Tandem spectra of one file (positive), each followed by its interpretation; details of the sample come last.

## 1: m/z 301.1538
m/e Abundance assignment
227.1180 0.071 C14H15N2O+
228.1256 0.059
229.1324 0.047
241.1335 0.067 C15H17N2O+
242.1407 0.046
243.1488 0.124 C15H19N2O+
246.1361 0.188 C14H18N2O2+•
247.1436 0.182 C14H19N2O2+
257.1644 0.277 C16H21N2O+
283.1436 0.720 C17H19N2O2+
284.1468 0.068
286.1304 0.051
287.1381 0.120 C16H19N2O3+
301.1538 1.000 precursor
Assignment: Likely formula C17H20N2O3 ([M+H]+, ion C17H21N2O3+). Confidence 0.80. Elutes at 4.6 min.
Possible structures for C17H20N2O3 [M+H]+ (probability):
C=CC1=C(C)C(=O)NC1=Cc1[nH]c(C)c(CCC(=O)O)c1C 0.16
other 0.84

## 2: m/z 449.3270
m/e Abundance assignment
81.0699 0.195
95.0852 0.240 C7H11+
107.0851 0.326 C8H11+
121.1007 0.194 C9H13+
133.1008 0.220 C10H13+
145.1009 0.229 C11H13+
159.1164 0.282 C12H15+
199.1480 0.206 C15H19+
231.1745 0.235
253.1951 0.609
255.2099 0.328 C19H27+
271.2051 0.826 C19H27O+
395.2948 1.000 C27H39O2+
413.3094 0.348
Assignment: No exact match. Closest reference: a known compound, CC(CCC(O)CCO)C1CCC2C3C(O)CC4CC(O)CCC4(C)C3CC(O)C12C ([M+H-H2O]+ 421.3312), shifted by +27.9949 (+CO). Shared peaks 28, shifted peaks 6. That gives C27H45O5+. The link is tentative. Elutes at 4.0 min.

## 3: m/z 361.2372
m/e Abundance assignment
99.0440 0.762 C5H7O2+
107.0856 0.397 C8H11+
119.0857 0.404 C9H11+
121.1012 0.543 C9H13+
133.1014 0.368 C10H13+
145.1015 0.374 C11H13+
147.1166 0.375 C11H15+
181.1221 0.393 C11H17O2+
201.1272 0.351 C14H17O+
207.1381 0.622 C13H19O2+
251.1799 0.410 C19H23+
325.2161 0.989 C22H29O2+
343.2259 0.644 C22H31O3+
361.2378 1.000 precursor
Assignment: Ion formula C22H33O4+; adduct and structure open. Confidence 1.00. Elutes at 4.1 min.

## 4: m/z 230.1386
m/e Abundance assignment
81.0701 0.144 C6H9+
99.0805 1.000 C6H11O+
109.1012 0.243 C8H13+
121.1011 0.119 C9H13+
149.0961 0.080 C10H13O+
156.0651 0.071 C7H10NO3+
167.1071 0.100 C10H15O2+
185.1166 0.071 C10H17O3+
212.1284 0.118 C11H18NO3+
230.1387 0.202 precursor
Assignment: Ion formula C11H20NO4+; adduct and structure open. Class: Carboxylic acids and derivatives. Confidence 1.00. Elutes at 2.7 min.

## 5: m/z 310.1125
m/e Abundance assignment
60.0448 0.249 C2H6NO+
112.0392 0.228 C5H6NO2+
121.0284 1.000 C7H5O2+
130.0499 0.197 C5H8NO3+
151.0389 0.247 C8H7O3+
154.0498 0.184 C7H8NO3+
167.0338 0.740 C8H7O4+
172.0601 0.204 C7H10NO4+
179.0338 0.340 C9H7O4+
196.0604 0.197 C9H10NO4+
197.0444 0.536 C9H9O5+
214.0710 0.209 C9H12NO5+
232.0815 0.236 C9H14NO6+
274.0916 0.845 C11H16NO7+
Assignment: N-acetylneuraminate, C11H19NO9, [M+H]+, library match (level 2). SMILES CC(=O)NC1C(O)CC(O)(C(=O)O)OC1C(O)C(O)CO Ambiguous: Aceneuramic acid (CC(=O)NC(C(O)CC(=O)C(=O)O)C(O)C(O)C(O)CO) fits too. Belongs to Organic oxygen compounds / Organooxygen compounds. Elutes at 0.3 min.

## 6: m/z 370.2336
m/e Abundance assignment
70.0655 0.026 C4H8N+
86.0964 0.031 C5H12N+
95.0603 0.023 C5H7N2+
110.0714 0.499 C5H8N3+
124.0758 0.038 C7H10NO+
156.0771 0.184 C6H10N3O2+
324.2277 0.255 C17H30N3O3+
370.2340 1.000 precursor
Assignment: Tentative composition C18H32N3O5+. Class: Carboxylic acids and derivatives. Confidence 0.84. Elutes at 2.6 min.

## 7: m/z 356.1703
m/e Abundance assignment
86.0964 0.046 C5H12N+
90.9766 0.200
124.0757 0.810 C7H10NO+
125.0837 1.000
126.0914 0.160 C7H12NO+
166.0859 0.073 C9H12NO2+
210.1127 0.670 C11H16NO3+
211.1195 0.068
212.1277 0.153 C11H18NO3+
220.9349 0.068
338.1601 0.223 C17H24NO6+
346.1505 0.041
356.1692 0.247 precursor
Assignment: Ion formula C17H26NO7+; adduct and structure open. Confidence 0.97. Elutes at 3.1 min.

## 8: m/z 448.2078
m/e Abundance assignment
72.0810 1.000 C4H10N+
124.0756 0.237 C7H10NO+
164.0706 0.272 C9H10NO2+
165.1385 0.064 C10H17N2+
182.0814 0.356 C9H12NO3+
190.0502 0.078 C10H8NO3+
193.1333 0.905 C11H17N2O+
195.1496 0.257 C11H19N2O+
218.0447 0.066 C11H8NO4+
236.0555 0.144 C11H10NO5+
254.0661 0.175 C11H12NO6+
307.1286 0.226 C15H19N2O5+
325.1390 0.219 C15H21N2O6+
430.1965 0.157 C22H28N3O6+
Assignment: Likely formula C22H29N3O7 ([M+H]+, ion C22H30N3O7+). Confidence 0.75. Elutes at 3.2 min.

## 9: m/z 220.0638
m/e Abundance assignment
57.0703 0.567 C4H9+
59.9906 0.326 CH2NS+
74.9901 0.093 C2H3OS+
84.0809 0.295 C5H10N+
90.9766 0.456
99.9852 0.119 C3H2NOS+
100.0756 0.211 C5H10NO+
101.0420 0.235 C5H9S+
117.9957 0.091 C3H4NO2S+
120.9955 0.098 C3H5O3S+
145.9905 1.000 C4H4NO3S+
146.0633 0.123 C6H12NOS+
174.0586 0.264 C7H12NO2S+
220.0639 0.672 precursor
Assignment: Likely formula C8H13NO4S ([M+H]+, ion C8H14NO4S+). Confidence 0.97. Elutes at 2.8 min.

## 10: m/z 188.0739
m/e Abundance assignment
55.9349 0.090
57.0703 0.094 C4H9+
58.9954 0.136 C2H3S+
84.0808 0.768 C5H10N+
86.0059 0.102 C3H4NS+
86.9899 0.168 C3H3OS+
88.0215 0.054 C3H6NS+
88.9525 0.054
105.0006 0.163 C3H5O2S+
105.9348 0.049
142.0685 0.569 C7H12NS+
163.9401 0.066
165.9819 0.049
188.0739 1.000 precursor
Assignment: Ion formula C8H14NO2S+; adduct and structure open. Class: Carboxylic acids and derivatives. Confidence 0.98. Elutes at 1.4 min.

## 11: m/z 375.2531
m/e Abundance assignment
95.0855 0.214 C7H11+
107.0854 0.086 C8H11+
119.0855 0.086 C9H11+
171.1163 0.166 C13H15+
213.1274 0.161 C15H17O+
231.1378 0.163 C15H19O2+
257.1523 0.285
277.1936 0.085
303.2106 0.087 C23H27+
321.2210 0.617 C23H29O+
339.2317 1.000 C23H31O2+
356.2676 0.148
357.2427 0.514 C23H33O3+
375.2567 0.150 precursor
Assignment: Ion formula C23H35O4+; adduct and structure open. Class: Steroids and steroid derivatives. Confidence 1.00. Elutes at 4.3 min.

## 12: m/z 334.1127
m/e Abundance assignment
60.0448 0.178 C2H6NO+
121.0285 0.210 C7H5O2+
136.0389 0.107 C7H6NO2+
138.0550 0.092 C7H8NO2+
150.0546 0.129 C8H8NO2+
151.0390 0.505 C8H7O3+
178.0501 0.184 C9H8NO3+
179.0339 1.000 C9H7O4+
182.0451 0.249 C8H8NO4+
196.0606 0.244 C9H10NO4+
197.0446 0.171 C9H9O5+
238.0711 0.110 C11H12NO5+
316.1031 0.245 C13H18NO8+
334.1122 0.102 precursor
Assignment: Ion formula C13H20NO9+; adduct and structure open. Confidence 1.00. Elutes at 0.4 min.

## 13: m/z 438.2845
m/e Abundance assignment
81.0695 0.046 C6H9+
107.0853 0.055 C8H11+
157.1010 0.058 C12H13+
303.2087 0.056
321.2212 0.165 C23H29O+
331.2032 0.134
339.2321 0.046 C23H31O2+
349.2159 0.338 C24H29O2+
367.2267 0.565 C24H31O3+
368.2316 0.052
385.2364 1.000 C24H33O4+
386.2409 0.088
403.2471 0.406 C24H35O5+
421.2600 0.278 C24H37O6+
Assignment: Likely formula C24H36O6 ([M+NH4]+, ion C24H40NO6+). Class: Steroids and steroid derivatives. Confidence 0.98. Elutes at 4.2 min.

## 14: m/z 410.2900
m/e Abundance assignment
95.0855 0.090 C7H11+
171.1164 0.078 C13H15+
195.1165 0.099 C15H15+
213.1275 0.076 C15H17O+
231.1380 0.163
239.1434 0.198
257.1533 0.490
271.1689 0.094
321.2209 0.833 C23H29O+
322.2251 0.075
339.2324 1.000 C23H31O2+
340.2363 0.223
357.2430 0.531 C23H33O3+
375.2534 0.219 C23H35O4+
Assignment: Likely formula C23H36O5 ([M+NH4]+, ion C23H40NO5+). Class: Steroids and steroid derivatives. Confidence 0.95. Elutes at 4.3 min.
Possible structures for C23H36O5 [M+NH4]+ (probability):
CC(CC(=O)O)C1CCC2C3C(=O)CC4CC(O)CCC4(C)C3CC(O)C12C 0.48
CC12CCC(O)CC1CC(=O)C1C2CC(O)C2(C)C(CCCC(=O)O)CCC12 0.05
CC(CCC(=O)O)C1CCC2C3C(O)CC4CC(O)CCC4(C)C3CC3OC312 0.04
other 0.43

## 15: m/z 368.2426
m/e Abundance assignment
81.0700 0.282 C6H9+
84.0809 0.077
86.0966 0.076
106.0651 0.078
107.0851 0.088 C8H11+
109.1012 0.075 C8H13+
126.0909 0.068
145.1009 0.073 C11H13+
180.1021 0.231 C10H14NO2+
251.1794 0.210 C19H23+
269.1902 0.095 C19H25O+
297.1846 0.563 C20H25O2+
315.1957 1.000 C20H27O3+
333.2056 0.204 C20H29O4+
Assignment: Ion formula C20H34NO5+; adduct and structure open. Confidence 1.00. Elutes at 3.7 min.

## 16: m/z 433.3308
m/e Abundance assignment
81.0699 0.406 C6H9+
95.0856 0.479 C7H11+
107.0855 0.428 C8H11+
109.1014 0.367 C8H13+
119.0854 0.193 C9H11+
133.1012 0.303 C10H13+
145.1010 0.472 C11H13+
147.1166 0.319 C11H15+
159.1170 0.340 C12H15+
199.1480 0.191 C15H19+
253.1954 0.415
397.3097 0.742 C27H41O2+
415.3208 1.000 C27H43O3+
433.3305 0.335 precursor
Assignment: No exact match. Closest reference: cholestan-6-oxo-3,5-diol (LMST01010126), CC(C)CCCC(C)C1CCC2C3CC(=O)C4(O)CC(O)CCC4(C)C3CCC12C ([M+H-H2O]+ 401.3414), shifted by +31.9898 (+O2). 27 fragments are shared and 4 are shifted. Ion formula C27H45O4+. The scaffold is a hypothesis. Elutes at 4.2 min.

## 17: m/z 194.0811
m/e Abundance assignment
58.0656 0.068 C3H8N+
76.0395 0.714 C2H6NO2+
91.0542 1.000 C7H7+ benzyl/tropylium
135.0440 0.200 C8H7O2+
Assignment: C10H11NO3, seen as [M+H]+; assigned to Phenylacetylglycine, O=C(O)CNC(=O)Cc1ccccc1. Class: Carboxylic acids and derivatives. Confidence 0.93. Elutes at 2.0 min.
Possible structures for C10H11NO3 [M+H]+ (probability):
Phenylacetylglycine, O=C(O)CNC(=O)Cc1ccccc1 0.93
other 0.07

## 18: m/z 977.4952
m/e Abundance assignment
245.1530 0.046 C16H21O2+
337.2529 0.068 C24H33O+
355.2628 1.000 C24H35O2+
356.2667 0.133
373.2739 0.834 C24H37O3+
571.9470 0.043
622.5410 0.043
952.7622 0.042
Assignment: Ion formula C48H81O16S2+; adduct and structure open. Class: Steroids and steroid derivatives. Confidence 1.00. Elutes at 4.4 min.
Possible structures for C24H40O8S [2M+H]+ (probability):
Cholic acid 3-sulfate, CC(CCC(=O)O)C1CCC2C3C(O)CC4CC(OS(=O)(=O)O)CCC4(C)C3CC(O)C12C 0.13
other 0.87

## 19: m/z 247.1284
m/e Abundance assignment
70.0654 0.373 C4H8N+
72.0809 1.000 C4H10N+
84.0444 0.239 C4H6NO+
84.0809 0.062 C5H10N+
86.0965 0.201 C5H12N+
118.0860 0.588 C5H12NO2+
124.0870 0.234
130.0500 0.217 C5H8NO3+
143.1180 0.176 C7H15N2O+
182.0991 0.060
184.0969 0.193 C9H14NO3+
224.9275 0.294
230.1012 0.078
247.1314 0.061 precursor
Assignment: Likely formula C10H18N2O5 ([M+H]+, ion C10H19N2O5+). Class: Carboxylic acids and derivatives. Confidence 0.94. Elutes at 0.5 min.
Possible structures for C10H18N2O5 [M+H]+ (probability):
gamma-glutamylvaline, CC(C)C(NC(=O)CCC(N)C(=O)O)C(=O)O 0.47
H-glu-val-oh, CC(C)C(NC(=O)C(N)CCC(=O)O)C(=O)O 0.06
2-amino-5-[[(1S)-1-carboxybutyl]amino]-5-oxopentanoic acid, CCCC(NC(=O)CCC(N)C(=O)O)C(=O)O 0.05
other 0.42

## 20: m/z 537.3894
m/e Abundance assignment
84.0808 1.000 C5H10N+
129.1025 0.437 C6H13N2O+
130.0864 0.360 C6H12NO2+
147.1128 0.211 C6H15N2O2+
155.8278 0.042
501.3684 0.183 C30H49N2O4+
519.3772 0.058 C30H51N2O5+
537.3881 0.470 precursor
Assignment: Likely formula C30H52N2O6 ([M+H]+, ion C30H53N2O6+). Class: Steroids and steroid derivatives. Confidence 0.95. Elutes at 3.7 min.
Possible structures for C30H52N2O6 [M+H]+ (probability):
Lys-bMCA, CC(CCC(=O)NC(CCCCN)C(=O)O)C1CCC2C3C(O)C(O)C4CC(O)CCC4(C)C3CCC12C (in silico) 0.07
Lys-CA, CC(CCC(=O)NC(CCCCN)C(=O)O)C1CCC2C3C(O)CC4CC(O)CCC4(C)C3CC(O)C12C 0.05
other 0.88

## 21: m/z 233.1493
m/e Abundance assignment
56.0499 0.046 C3H6N+
74.0603 1.000 C3H8NO+
84.9598 0.393
86.0965 0.327 C5H12N+
102.9702 0.044
132.1020 0.259 C6H14NO2+
158.9275 0.078
176.9387 0.175
187.1445 0.186 C9H19N2O2+
204.9335 0.074
210.9502 0.411
222.9448 0.044
228.9612 0.076
233.1494 0.071 precursor
Assignment: Likely formula C10H20N2O4 ([M+H]+, ion C10H21N2O4+). Class: Carboxylic acids and derivatives. Confidence 0.99. Elutes at 0.6 min.
Possible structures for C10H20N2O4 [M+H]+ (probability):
Threonylleucine, CC(C)CC(NC(=O)C(N)C(C)O)C(=O)O 0.17
Thr-Ile, CCC(C)C(NC(=O)C(N)C(C)O)C(=O)O 0.08
other 0.75

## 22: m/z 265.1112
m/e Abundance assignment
98.9753 0.103
116.9859 0.060
122.0713 1.000 C6H8N3+
144.0478 0.255 C6H10NOS+
144.9808 0.067
158.9965 0.113
162.9914 0.072
177.0070 0.069
218.9837 0.043
Assignment: Ion formula C12H17N4OS+; adduct and structure open. Class: Diazines. Confidence 1.00. Elutes at 0.3 min.

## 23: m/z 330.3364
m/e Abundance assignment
55.0547 0.006 C4H7+
58.0658 0.007 C3H8N+
69.0703 0.029 C5H9+
83.0857 0.008 C6H11+
107.0856 0.005 C8H11+
126.0916 0.007
174.1849 0.018 C10H24NO+
184.2061 0.008 C12H26N+
197.1333 0.006
202.2167 0.020 C12H28NO+
267.1741 0.006
285.1860 0.014
330.3362 1.000 precursor
Assignment: Ion formula C20H44NO2+; adduct and structure open. Confidence 0.98. Elutes at 3.8 min.

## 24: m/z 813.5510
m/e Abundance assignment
135.1167 0.077 C10H15+
147.1168 0.103 C11H15+
157.1011 0.075 C12H13+
159.1167 0.094 C12H15+
189.1273 0.089 C13H17O+
229.1586 0.079 C16H21O+
317.2260 0.082 C24H29+
325.2519 0.107 C23H33O+
335.2365 0.535 C24H31O+
343.2629 0.141 C23H35O2+
353.2476 1.000 C24H33O2+
354.2506 0.112
371.2582 0.556 C24H35O3+
389.2683 0.263 C24H37O4+
Assignment: Ion formula C48H77O10+; adduct and structure open. Class: Steroids and steroid derivatives. Confidence 0.92. Elutes at 4.9 min.
Possible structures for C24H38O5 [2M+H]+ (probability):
CC(CCC(=O)O)C1CCC2C3C(O)C(=O)C4CC(O)CCC4(C)C3CCC12C 0.14
other 0.86

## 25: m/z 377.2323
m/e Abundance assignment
81.0701 0.379 C6H9+
95.0855 0.393 C7H11+
107.0852 0.403 C8H11+
109.0646 0.526 C7H9O+
121.0647 0.382 C8H9O+
127.0752 0.637 C7H11O2+
135.0802 0.385 C9H11O+
137.0600 0.462 C8H9O2+
205.1590 1.000 C14H21O+
231.1380 0.317 C15H19O2+
249.1475 0.849 C15H21O3+
341.2112 0.424 C22H29O3+
341.2486 0.302
359.2218 0.434 C22H31O4+
Assignment: Ion formula C22H33O5+; adduct and structure open. Confidence 0.99. Elutes at 4.2 min.

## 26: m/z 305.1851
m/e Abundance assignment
95.0854 0.069 C7H11+
108.0807 0.074 C7H10N+
124.0754 0.089 C7H10NO+
138.0910 0.145 C8H12NO+
166.0864 0.264 C9H12NO2+
168.1018 0.057 C9H14NO2+
180.1018 1.000 C10H14NO2+
181.1055 0.091
245.1653 0.153 C15H21N2O+
305.1849 0.074 precursor
Assignment: Ion formula C17H25N2O3+; adduct and structure open. Confidence 0.98. Elutes at 3.5 min.

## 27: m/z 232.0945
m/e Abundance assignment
55.8979 0.055
84.9598 0.157
87.0441 1.000 C4H7O2+
97.8848 0.072
158.0797 0.086
172.0972 0.477 C8H14NO3+
201.1446 0.079
208.9556 0.371
232.0952 0.162 precursor
Assignment: Ion formula C11H15NNaO3+; adduct and structure open. Another ion of the same compound would help confirm this. Confidence 0.97. Elutes at 3.1 min.

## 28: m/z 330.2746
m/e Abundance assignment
86.0965 0.720 C5H12N+
98.0964 0.230 C6H12N+
115.1230 0.051 C6H15N2+
116.1070 1.000 C6H14NO+
133.1335 0.875 C6H17N2O+
170.1540 0.274 C10H20NO+
198.1487 0.065 C11H20NO2+
312.2631 0.042
330.2747 0.668 precursor
Assignment: Likely formula C17H35N3O3 ([M+H]+, ion C17H36N3O3+). Class: Carboxylic acids and derivatives. Confidence 0.98. Elutes at 2.8 min.

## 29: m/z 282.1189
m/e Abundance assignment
120.0806 0.058 C8H10N+
136.0618 1.000 C5H6N5+
137.0456 0.091 C5H5N4O+
150.0774 0.918 C6H8N5+
151.0615 0.261 C6H7N4O+
166.0724 0.316 C6H8N5O+
282.1195 0.085 precursor
Assignment: Ion formula C11H16N5O4+; adduct and structure open. Class: Purine nucleosides. Confidence 0.97. Elutes at 0.5 min.

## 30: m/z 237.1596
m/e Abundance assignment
55.9349 0.059
72.0810 0.489 C4H10N+
90.9767 0.051
121.0646 0.125 C8H9O+
149.0597 0.399 C9H9O2+
213.9224 0.153
220.1333 1.000 C13H18NO2+
221.1360 0.076
237.1595 0.553 precursor
Assignment: Likely formula C13H20N2O2 ([M+H]+, ion C13H21N2O2+). Confidence 0.97. Elutes at 0.8 min.
Possible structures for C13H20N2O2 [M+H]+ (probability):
N-(4-aminobutyl)-3-(4-hydroxyphenyl)propanimidic acid, NCCCCNC(=O)CCc1ccc(O)cc1 0.25
NCCCCNC(=O)CCc1cccc(O)c1 (in silico) 0.10
N-(4-aminobutyl)-3-(2-hydroxyphenyl)propanamide, NCCCCNC(=O)CCc1ccccc1O 0.08
other 0.57

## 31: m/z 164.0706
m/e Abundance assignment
80.9451 0.067
100.0244 0.104
116.9661 0.139
118.0349 0.041
136.0757 1.000 C8H10NO+
137.0793 0.059
139.9821 0.318
140.0297 0.091
140.9819 0.054
141.9786 0.068
164.0704 0.268 precursor
Assignment: Ion formula C9H10NO2+; adduct and structure open. Another ion of the same compound would help confirm this. Confidence 0.97. Elutes at 3.4 min.

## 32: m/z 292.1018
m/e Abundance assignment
60.0448 0.280 C2H6NO+
121.0283 1.000 C7H5O2+
150.0548 0.131 C8H8NO2+
151.0389 0.262 C8H7O3+
167.0338 0.590 C8H7O4+
172.0603 0.144 C7H10NO4+
178.0494 0.135 C9H8NO3+
179.0338 0.263 C9H7O4+
196.0600 0.196 C9H10NO4+
197.0444 0.487 C9H9O5+
214.0712 0.179 C9H12NO5+
232.0819 0.159 C9H14NO6+
274.0917 0.500 C11H16NO7+
292.1025 0.193 precursor
Assignment: Ion formula C11H18NO8+; adduct and structure open. Class: Organooxygen compounds. Confidence 1.00. Elutes at 0.3 min.

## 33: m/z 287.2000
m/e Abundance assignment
81.0700 0.100 C6H9+
86.0964 0.101
95.0855 0.125 C7H11+
145.1011 0.310 C11H13+
157.1015 0.123 C12H13+
195.1165 0.265
209.1330 0.130 C16H17+
236.1560 0.147 C18H20+•
240.9089 0.139
241.1952 0.387 C18H25+
251.1790 0.551 C19H23+
259.2063 0.133 C18H27O+
269.1898 1.000 C19H25O+
287.1999 0.604 precursor
Assignment: Level 4: C19H27O2+. Elutes at 2.7 min.

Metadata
Sample origin: Mus musculus
Instrument: Q Exactive
Preparation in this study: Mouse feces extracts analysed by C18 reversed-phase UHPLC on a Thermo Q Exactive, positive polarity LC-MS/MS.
Material: feces
Medium: low-fat diet
Genotype: Fpr1 knockout
Data set: SEED - Fpr1
Accession: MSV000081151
